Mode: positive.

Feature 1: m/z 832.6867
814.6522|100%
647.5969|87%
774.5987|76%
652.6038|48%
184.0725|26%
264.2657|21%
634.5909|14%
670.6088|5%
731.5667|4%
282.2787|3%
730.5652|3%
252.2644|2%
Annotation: No annotation. Retention 7.2 min.

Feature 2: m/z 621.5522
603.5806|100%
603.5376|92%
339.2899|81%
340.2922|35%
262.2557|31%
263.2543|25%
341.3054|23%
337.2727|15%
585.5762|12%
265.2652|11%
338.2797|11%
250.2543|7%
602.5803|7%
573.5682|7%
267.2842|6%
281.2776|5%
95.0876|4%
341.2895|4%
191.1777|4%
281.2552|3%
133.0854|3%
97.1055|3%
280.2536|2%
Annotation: Unknown. Retention 8.0 min.

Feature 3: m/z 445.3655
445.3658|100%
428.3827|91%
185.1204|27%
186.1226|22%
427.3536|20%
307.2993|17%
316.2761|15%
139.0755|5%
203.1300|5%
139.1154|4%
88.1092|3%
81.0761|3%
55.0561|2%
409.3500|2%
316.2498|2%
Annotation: No annotation. Retention 5.5 min.

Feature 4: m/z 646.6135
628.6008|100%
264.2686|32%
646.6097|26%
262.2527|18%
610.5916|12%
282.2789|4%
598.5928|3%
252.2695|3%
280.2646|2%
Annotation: ceramide; Cer 42:3;O2; C42H79NO3; [M+H]+. Only the total of carbons and double bonds is known. Retention 7.5 min.
Peaks: 262.2527 C18H32N+; 264.2686 C18H34N+; 282.2789 C18H36NO+; 610.5916 C42H76NO+ loss of 2 H2O; 628.6008 C42H78NO2+ loss of H2O; 646.6097 C42H80NO3+ precursor

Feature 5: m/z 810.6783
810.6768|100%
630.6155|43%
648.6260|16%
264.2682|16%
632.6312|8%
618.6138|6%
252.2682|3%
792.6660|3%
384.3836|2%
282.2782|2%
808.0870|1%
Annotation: Lipid: HexCer 18:1;O2/24:1 (C48H91NO8, [M+H]+). Double-bond positions are not determined. Retention 8.2 min.
Peaks: 252.2682 C17H34N+; 264.2682 C18H34N+; 282.2782 C18H36NO+; 384.3836 C24H50NO2+; 618.6138 C45H78+•; 630.6155 C42H80NO2+; 632.6312 C42H82NO2+; 648.6260 C42H82NO3+; 810.6768 C48H92NO8+ precursor

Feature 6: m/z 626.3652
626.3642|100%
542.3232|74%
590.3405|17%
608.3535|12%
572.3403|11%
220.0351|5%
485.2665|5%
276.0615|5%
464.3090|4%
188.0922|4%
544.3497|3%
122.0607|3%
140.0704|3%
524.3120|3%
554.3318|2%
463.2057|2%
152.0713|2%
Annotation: No annotation. Retention 1.7 min.

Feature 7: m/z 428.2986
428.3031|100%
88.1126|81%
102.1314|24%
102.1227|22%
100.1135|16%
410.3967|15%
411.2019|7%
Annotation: Unassigned. Retention 4.5 min.

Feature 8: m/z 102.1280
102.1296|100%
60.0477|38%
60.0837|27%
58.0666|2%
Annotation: No annotation. Retention 1.5 min.

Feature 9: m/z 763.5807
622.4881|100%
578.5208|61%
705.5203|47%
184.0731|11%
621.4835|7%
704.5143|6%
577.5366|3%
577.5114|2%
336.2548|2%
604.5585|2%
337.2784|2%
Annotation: No annotation. Retention 5.6 min.

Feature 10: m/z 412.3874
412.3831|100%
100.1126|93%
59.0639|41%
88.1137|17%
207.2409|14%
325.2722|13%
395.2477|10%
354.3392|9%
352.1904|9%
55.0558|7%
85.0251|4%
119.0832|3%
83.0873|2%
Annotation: Unassigned. Retention 2.0 min.

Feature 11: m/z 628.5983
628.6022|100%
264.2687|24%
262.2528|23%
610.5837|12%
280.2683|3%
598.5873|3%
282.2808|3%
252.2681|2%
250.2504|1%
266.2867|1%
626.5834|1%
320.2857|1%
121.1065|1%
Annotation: The ion is C42H78NO2+. Confidence 0.99. Retention 7.5 min.
Peaks: 252.2681 C17H34N+; 262.2528 C18H32N+; 264.2687 C18H34N+; 282.2808 C18H36NO+; 628.6022 C42H78NO2+ precursor

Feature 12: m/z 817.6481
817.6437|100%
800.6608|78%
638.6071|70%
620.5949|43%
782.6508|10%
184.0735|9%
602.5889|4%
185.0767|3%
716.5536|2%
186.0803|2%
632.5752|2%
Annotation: No confident match or formula. Retention 7.5 min.

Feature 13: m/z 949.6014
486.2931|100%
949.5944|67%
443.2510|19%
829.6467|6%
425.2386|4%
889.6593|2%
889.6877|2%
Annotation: No annotation. Retention 2.1 min.

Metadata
Source: Mus musculus
Study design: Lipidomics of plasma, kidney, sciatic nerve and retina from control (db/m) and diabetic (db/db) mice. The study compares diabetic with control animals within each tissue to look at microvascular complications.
Run details: material: sciatic nerve; health: diabetic; enos background: +/+; genotype: db/db
Title: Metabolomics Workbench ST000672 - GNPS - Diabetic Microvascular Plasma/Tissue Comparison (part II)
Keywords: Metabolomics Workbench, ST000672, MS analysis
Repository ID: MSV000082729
